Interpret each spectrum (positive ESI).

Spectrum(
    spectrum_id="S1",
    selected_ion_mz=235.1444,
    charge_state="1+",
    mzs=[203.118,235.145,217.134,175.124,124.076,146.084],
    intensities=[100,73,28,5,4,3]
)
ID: Ion C13H19N2O2+, likely [M+H]+ of C13H18N2O2; structure open. It comes off at 3.4 min.
Peaks: 124.076 C7H10NO+; 175.124 C11H15N2+; 203.118 C12H15N2O+; 217.134 C13H17N2O+; 235.145 C13H19N2O2+ (precursor)

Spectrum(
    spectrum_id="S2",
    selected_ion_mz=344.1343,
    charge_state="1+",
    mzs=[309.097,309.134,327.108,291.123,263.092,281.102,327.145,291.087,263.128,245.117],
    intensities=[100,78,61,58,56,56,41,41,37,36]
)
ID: Ion C15H22NO8+, likely [M+NH4]+ of C15H18O8; structure open. It comes off at 3.4 min.
Peaks: 263.092 C14H15O5+; 281.102 C14H17O6+; 291.087 C15H15O6+; 309.097 C15H17O7+; 327.108 C15H19O8+

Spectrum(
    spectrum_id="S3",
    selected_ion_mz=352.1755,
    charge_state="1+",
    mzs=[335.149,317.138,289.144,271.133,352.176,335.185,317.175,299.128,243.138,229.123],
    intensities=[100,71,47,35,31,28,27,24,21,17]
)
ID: Composition C18H26NO6+; not identified further. It comes off at 5.8 min.
Peaks: 229.123 C15H17O2+; 243.138 C16H19O2+; 271.133 C17H19O3+; 289.144 C17H21O4+; 299.128 C18H19O4+; 317.138 C18H21O5+; 335.149 C18H23O6+; 352.176 C18H26NO6+ (precursor)

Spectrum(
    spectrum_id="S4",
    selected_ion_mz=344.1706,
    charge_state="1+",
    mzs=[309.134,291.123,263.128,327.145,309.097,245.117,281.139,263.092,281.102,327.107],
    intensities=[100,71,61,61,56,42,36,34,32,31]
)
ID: Ion C16H26NO7+, likely [M+NH4]+ of C16H22O7; structure open. It comes off at 4.3 min.
Peaks: 245.117 C15H17O3+; 263.092 C14H15O5+; 263.128 C15H19O4+; 281.102 C14H17O6+; 281.139 C15H21O5+; 291.123 C16H19O5+; 309.134 C16H21O6+; 327.145 C16H23O7+

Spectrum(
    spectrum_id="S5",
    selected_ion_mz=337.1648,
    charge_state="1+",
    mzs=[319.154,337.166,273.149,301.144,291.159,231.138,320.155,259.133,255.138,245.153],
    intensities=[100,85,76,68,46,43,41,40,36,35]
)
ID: Composition C18H25O6+; not identified further. It comes off at 6.0 min.
Peaks: 231.138 C15H19O2+; 245.153 C16H21O2+; 255.138 C17H19O2+; 259.133 C16H19O3+; 273.149 C17H21O3+; 291.159 C17H23O4+; 301.144 C18H21O4+; 319.154 C18H23O5+; 337.166 C18H25O6+ (precursor)

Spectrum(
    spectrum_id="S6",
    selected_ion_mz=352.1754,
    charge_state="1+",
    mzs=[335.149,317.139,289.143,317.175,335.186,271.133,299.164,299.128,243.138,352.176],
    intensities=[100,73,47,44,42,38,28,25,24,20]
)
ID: Composition C18H26NO6+; not identified further. It comes off at 6.3 min.
Peaks: 243.138 C16H19O2+; 271.133 C17H19O3+; 289.143 C17H21O4+; 299.128 C18H19O4+; 317.139 C18H21O5+; 335.149 C18H23O6+; 352.176 C18H26NO6+ (precursor)

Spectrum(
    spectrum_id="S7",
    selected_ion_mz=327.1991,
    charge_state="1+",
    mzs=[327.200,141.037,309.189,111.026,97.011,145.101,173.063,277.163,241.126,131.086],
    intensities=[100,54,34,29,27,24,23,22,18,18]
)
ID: Composition C18H31O3S+; not identified further. It comes off at 5.0 min.
Peaks: 97.011 C5H5S+; 111.026 C6H7S+; 131.086 C10H11+; 141.037 C7H9OS+; 173.063 C8H13O2S+; 241.126 C13H21O2S+; 277.163 C17H25OS+; 309.189 C18H29O2S+; 327.200 C18H31O3S+ (precursor)

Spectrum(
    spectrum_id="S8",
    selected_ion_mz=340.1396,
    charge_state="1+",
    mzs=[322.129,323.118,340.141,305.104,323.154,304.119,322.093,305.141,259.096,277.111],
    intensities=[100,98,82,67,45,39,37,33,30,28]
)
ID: Composition C16H22NO7+; not identified further. It comes off at 3.2 min.
Peaks: 259.096 C15H15O4+; 304.119 C16H18NO5+; 322.129 C16H20NO6+; 340.141 C16H22NO7+ (precursor)

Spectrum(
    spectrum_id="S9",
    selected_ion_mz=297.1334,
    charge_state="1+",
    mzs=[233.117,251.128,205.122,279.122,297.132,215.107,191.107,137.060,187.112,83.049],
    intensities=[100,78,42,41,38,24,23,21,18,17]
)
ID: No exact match. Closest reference: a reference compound, CC1C(=O)OC2C1CCC1(C)C(=O)C(=O)C(O)C(C)C21 ([M+H]+ 281.1384), shifted by +15.9949 (+O). That gives C15H20O6 ([M+H]+). The scaffold is a hypothesis. It comes off at 4.6 min.
Peaks: 83.049 C5H7O+; 187.112 C13H15O+; 191.107 C12H15O2+; 205.122 C13H17O2+; 215.107 C14H15O2+; 233.117 C14H17O3+; 251.128 C14H19O4+; 279.122 C15H19O5+; 297.132 C15H21O6+ (precursor)

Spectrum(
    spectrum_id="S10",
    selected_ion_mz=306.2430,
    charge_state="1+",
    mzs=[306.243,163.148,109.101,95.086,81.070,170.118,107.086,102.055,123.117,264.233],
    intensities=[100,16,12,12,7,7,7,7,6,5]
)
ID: Composition C19H32NO2+; not identified further. It comes off at 6.1 min.
Peaks: 81.070 C6H9+; 95.086 C7H11+; 102.055 C4H8NO2+; 107.086 C8H11+; 109.101 C8H13+; 123.117 C9H15+; 163.148 C12H19+; 170.118 C9H16NO2+; 264.233 C17H30NO+; 306.243 C19H32NO2+ (precursor)

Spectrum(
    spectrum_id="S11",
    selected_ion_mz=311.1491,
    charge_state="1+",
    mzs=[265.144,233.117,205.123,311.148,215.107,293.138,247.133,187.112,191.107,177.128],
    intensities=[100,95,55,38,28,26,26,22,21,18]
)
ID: Ion C16H23O6+, likely [M+H]+ of C16H22O6; structure open. It comes off at 6.2 min.
Peaks: 177.128 C12H17O+; 187.112 C13H15O+; 191.107 C12H15O2+; 205.123 C13H17O2+; 215.107 C14H15O2+; 233.117 C14H17O3+; 247.133 C15H19O3+; 265.144 C15H21O4+; 293.138 C16H21O5+; 311.148 C16H23O6+ (precursor)

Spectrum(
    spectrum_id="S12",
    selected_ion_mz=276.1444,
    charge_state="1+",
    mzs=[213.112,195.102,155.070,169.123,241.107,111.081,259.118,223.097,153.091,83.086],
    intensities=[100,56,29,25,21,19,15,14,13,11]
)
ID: Composition C12H22NO6+; not identified further. It comes off at 4.2 min.
Peaks: 83.086 C6H11+; 111.081 C7H11O+; 153.091 C9H13O2+; 155.070 C8H11O3+; 169.123 C10H17O2+; 195.102 C11H15O3+; 213.112 C11H17O4+; 223.097 C12H15O4+; 241.107 C12H17O5+; 259.118 C12H19O6+

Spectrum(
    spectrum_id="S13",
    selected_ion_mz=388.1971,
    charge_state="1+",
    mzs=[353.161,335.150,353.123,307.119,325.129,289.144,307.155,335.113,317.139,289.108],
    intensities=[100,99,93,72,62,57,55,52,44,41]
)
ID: Ion C18H30NO8+, likely [M+NH4]+ of C18H26O8; structure open. It comes off at 4.8 min.
Peaks: 289.108 C16H17O5+; 289.144 C17H21O4+; 307.119 C16H19O6+; 307.155 C17H23O5+; 317.139 C18H21O5+; 325.129 C16H21O7+; 335.150 C18H23O6+; 353.161 C18H25O7+

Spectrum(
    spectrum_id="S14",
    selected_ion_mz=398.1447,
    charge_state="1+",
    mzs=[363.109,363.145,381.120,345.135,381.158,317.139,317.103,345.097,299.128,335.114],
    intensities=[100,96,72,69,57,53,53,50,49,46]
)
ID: Composition C18H24NO9+; not identified further. It comes off at 3.5 min.
Peaks: 317.103 C17H17O6+; 335.114 C17H19O7+; 345.097 C18H17O7+; 363.109 C18H19O8+; 381.120 C18H21O9+

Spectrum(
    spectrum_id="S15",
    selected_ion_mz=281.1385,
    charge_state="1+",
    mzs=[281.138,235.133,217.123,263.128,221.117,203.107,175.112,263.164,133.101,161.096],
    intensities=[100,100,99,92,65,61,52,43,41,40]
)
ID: Composition C15H21O5+; not identified further. It comes off at 6.2 min.
Peaks: 161.096 C11H13O+; 175.112 C12H15O+; 203.107 C13H15O2+; 217.123 C14H17O2+; 221.117 C13H17O3+; 235.133 C14H19O3+; 263.128 C15H19O4+; 281.138 C15H21O5+ (precursor)

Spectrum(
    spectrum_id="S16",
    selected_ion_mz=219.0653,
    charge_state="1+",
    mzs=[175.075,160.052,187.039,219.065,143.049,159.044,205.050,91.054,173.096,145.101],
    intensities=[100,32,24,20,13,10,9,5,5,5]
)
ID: Composition C12H11O4+; not identified further. It comes off at 5.9 min.
Peaks: 91.054 C7H7+; 143.049 C10H7O+; 159.044 C10H7O2+; 160.052 C10H8O2+•; 175.075 C11H11O2+; 187.039 C11H7O3+; 205.050 C11H9O4+; 219.065 C12H11O4+ (precursor)

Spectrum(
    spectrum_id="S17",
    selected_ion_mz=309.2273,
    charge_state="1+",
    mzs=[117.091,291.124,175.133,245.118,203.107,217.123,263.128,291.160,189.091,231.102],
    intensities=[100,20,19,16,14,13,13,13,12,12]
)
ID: Ion C15H33O6+, likely [M+H]+ of C15H32O6; structure open. It comes off at 5.3 min.
Peaks: 117.091 C6H13O2+; 175.133 C9H19O3+

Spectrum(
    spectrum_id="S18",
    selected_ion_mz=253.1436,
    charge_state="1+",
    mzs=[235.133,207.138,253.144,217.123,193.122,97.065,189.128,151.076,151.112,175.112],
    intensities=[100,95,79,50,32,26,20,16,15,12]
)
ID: Ion C14H21O4+, likely [M+H]+ of C14H20O4; structure open. It comes off at 5.9 min.
Peaks: 97.065 C6H9O+; 151.076 C9H11O2+; 151.112 C10H15O+; 175.112 C12H15O+; 189.128 C13H17O+; 193.122 C12H17O2+; 207.138 C13H19O2+; 217.123 C14H17O2+; 235.133 C14H19O3+; 253.144 C14H21O4+ (precursor)

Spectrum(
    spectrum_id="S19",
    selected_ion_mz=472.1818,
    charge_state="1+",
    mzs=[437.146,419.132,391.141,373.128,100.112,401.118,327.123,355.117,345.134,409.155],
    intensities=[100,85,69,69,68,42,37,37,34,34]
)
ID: Composition C21H30NO11+; not identified further. It comes off at 3.7 min.
Peaks: 327.123 C19H19O5+; 345.134 C19H21O6+; 355.117 C20H19O6+; 373.128 C20H21O7+; 437.146 C21H25O10+

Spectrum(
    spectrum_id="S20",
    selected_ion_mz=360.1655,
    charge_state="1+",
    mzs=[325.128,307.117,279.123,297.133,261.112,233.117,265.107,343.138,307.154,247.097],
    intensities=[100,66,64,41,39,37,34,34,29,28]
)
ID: Ion C16H26NO8+, likely [M+NH4]+ of C16H22O8; structure open. It comes off at 4.6 min.
Peaks: 233.117 C14H17O3+; 247.097 C14H15O4+; 261.112 C15H17O4+; 265.107 C14H17O5+; 279.123 C15H19O5+; 297.133 C15H21O6+; 307.117 C16H19O6+; 325.128 C16H21O7+; 343.138 C16H23O8+

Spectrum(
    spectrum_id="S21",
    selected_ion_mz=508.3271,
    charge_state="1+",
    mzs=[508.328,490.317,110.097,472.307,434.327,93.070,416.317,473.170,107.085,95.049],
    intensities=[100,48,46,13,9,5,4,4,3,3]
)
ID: Composition C28H46NO7+; not identified further. It comes off at 5.9 min.
Peaks: 93.070 C7H9+; 95.049 C6H7O+; 107.085 C8H11+; 110.097 C7H12N+; 416.317 C26H42NO3+; 434.327 C26H44NO4+; 472.307 C28H42NO5+; 490.317 C28H44NO6+; 508.328 C28H46NO7+ (precursor)

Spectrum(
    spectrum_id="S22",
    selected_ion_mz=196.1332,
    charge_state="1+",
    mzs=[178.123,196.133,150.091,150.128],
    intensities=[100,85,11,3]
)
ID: Composition C11H18NO2+; not identified further. It comes off at 5.9 min.
Peaks: 150.091 C9H12NO+; 178.123 C11H16NO+; 196.133 C11H18NO2+ (precursor)

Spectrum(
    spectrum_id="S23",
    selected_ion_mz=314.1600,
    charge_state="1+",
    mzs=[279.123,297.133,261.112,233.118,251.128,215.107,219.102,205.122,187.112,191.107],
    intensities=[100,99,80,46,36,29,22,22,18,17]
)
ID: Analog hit: Ambrosic acid | C=C(C(=O)O)C1CC2(C)C(=O)CCC23OC1CC3C | [M+NH4]+ | delta +31.9898 | +O2. Likely C15H20O6, observed as [M+NH4]+. The link is tentative. It comes off at 5.1 min.
Peaks: 187.112 C13H15O+; 191.107 C12H15O2+; 205.122 C13H17O2+; 215.107 C14H15O2+; 219.102 C13H15O3+; 233.118 C14H17O3+; 251.128 C14H19O4+; 261.112 C15H17O4+; 279.123 C15H19O5+; 297.133 C15H21O6+

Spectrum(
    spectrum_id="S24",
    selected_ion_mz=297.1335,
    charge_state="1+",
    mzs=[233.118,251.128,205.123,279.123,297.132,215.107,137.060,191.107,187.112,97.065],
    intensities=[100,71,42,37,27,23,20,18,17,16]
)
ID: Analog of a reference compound (CC1C(=O)OC2C1CCC1(C)C(=O)C(=O)C(O)C(C)C21); mass difference +15.9949, +O. So [M+H]+ of C15H20O6. Treat the relationship as a lead only. It comes off at 5.2 min.
Peaks: 97.065 C6H9O+; 187.112 C13H15O+; 191.107 C12H15O2+; 205.123 C13H17O2+; 215.107 C14H15O2+; 233.118 C14H17O3+; 251.128 C14H19O4+; 279.123 C15H19O5+; 297.132 C15H21O6+ (precursor)

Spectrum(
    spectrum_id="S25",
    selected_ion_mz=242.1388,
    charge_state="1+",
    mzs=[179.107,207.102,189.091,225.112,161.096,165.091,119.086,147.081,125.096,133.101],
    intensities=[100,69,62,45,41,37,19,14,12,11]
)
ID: Composition C12H20NO4+; not identified further. It comes off at 5.5 min.
Peaks: 119.086 C9H11+; 125.096 C8H13O+; 147.081 C10H11O+; 161.096 C11H13O+; 165.091 C10H13O2+; 179.107 C11H15O2+; 189.091 C12H13O2+; 207.102 C12H15O3+; 225.112 C12H17O4+

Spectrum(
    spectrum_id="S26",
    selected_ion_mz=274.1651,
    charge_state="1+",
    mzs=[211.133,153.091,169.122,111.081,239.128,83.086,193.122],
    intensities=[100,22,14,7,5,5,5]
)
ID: Composition C13H24NO5+; not identified further. It comes off at 4.5 min.
Peaks: 83.086 C6H11+; 111.081 C7H11O+; 153.091 C9H13O2+; 169.122 C10H17O2+; 193.122 C12H17O2+; 211.133 C12H19O3+; 239.128 C13H19O4+

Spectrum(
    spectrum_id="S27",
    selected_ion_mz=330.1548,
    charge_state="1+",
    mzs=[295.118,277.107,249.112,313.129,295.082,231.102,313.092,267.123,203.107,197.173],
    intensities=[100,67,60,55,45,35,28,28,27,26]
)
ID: Ion C15H24NO7+, likely [M+NH4]+ of C15H20O7; structure open. It comes off at 3.3 min.
Peaks: 203.107 C13H15O2+; 231.102 C14H15O3+; 249.112 C14H17O4+; 267.123 C14H19O5+; 277.107 C15H17O5+; 295.118 C15H19O6+; 313.129 C15H21O7+

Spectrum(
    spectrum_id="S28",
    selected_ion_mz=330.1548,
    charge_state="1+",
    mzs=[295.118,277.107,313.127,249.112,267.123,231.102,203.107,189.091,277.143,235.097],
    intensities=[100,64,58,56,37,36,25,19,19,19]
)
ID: Ion C15H24NO7+, likely [M+NH4]+ of C15H20O7; structure open. It comes off at 3.9 min.
Peaks: 189.091 C12H13O2+; 203.107 C13H15O2+; 231.102 C14H15O3+; 235.097 C13H15O4+; 249.112 C14H17O4+; 267.123 C14H19O5+; 277.107 C15H17O5+; 295.118 C15H19O6+; 313.127 C15H21O7+

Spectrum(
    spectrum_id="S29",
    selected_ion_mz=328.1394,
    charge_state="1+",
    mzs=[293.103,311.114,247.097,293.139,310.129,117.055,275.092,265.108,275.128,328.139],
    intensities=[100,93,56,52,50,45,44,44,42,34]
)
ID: Composition C15H22NO7+; not identified further. It comes off at 3.5 min.
Peaks: 117.055 C5H9O3+; 247.097 C14H15O4+; 265.108 C14H17O5+; 275.092 C15H15O5+; 293.103 C15H17O6+; 310.129 C15H20NO6+; 311.114 C15H19O7+; 328.139 C15H22NO7+ (precursor)

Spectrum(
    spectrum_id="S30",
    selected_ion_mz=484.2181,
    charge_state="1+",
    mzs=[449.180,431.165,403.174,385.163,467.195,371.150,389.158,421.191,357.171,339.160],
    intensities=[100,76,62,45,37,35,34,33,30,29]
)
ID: Composition C23H34NO10+; not identified further. It comes off at 5.8 min.
Peaks: 339.160 C21H23O4+; 357.171 C21H25O5+; 371.150 C21H23O6+; 403.174 C22H27O7+; 449.180 C23H29O9+

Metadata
Source given for the study: Ocean Environmental Samples
Instrument: Q Exactive
Study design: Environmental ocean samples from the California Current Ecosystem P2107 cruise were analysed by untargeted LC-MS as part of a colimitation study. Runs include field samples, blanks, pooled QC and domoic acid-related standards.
Method: Q Exactive
Study: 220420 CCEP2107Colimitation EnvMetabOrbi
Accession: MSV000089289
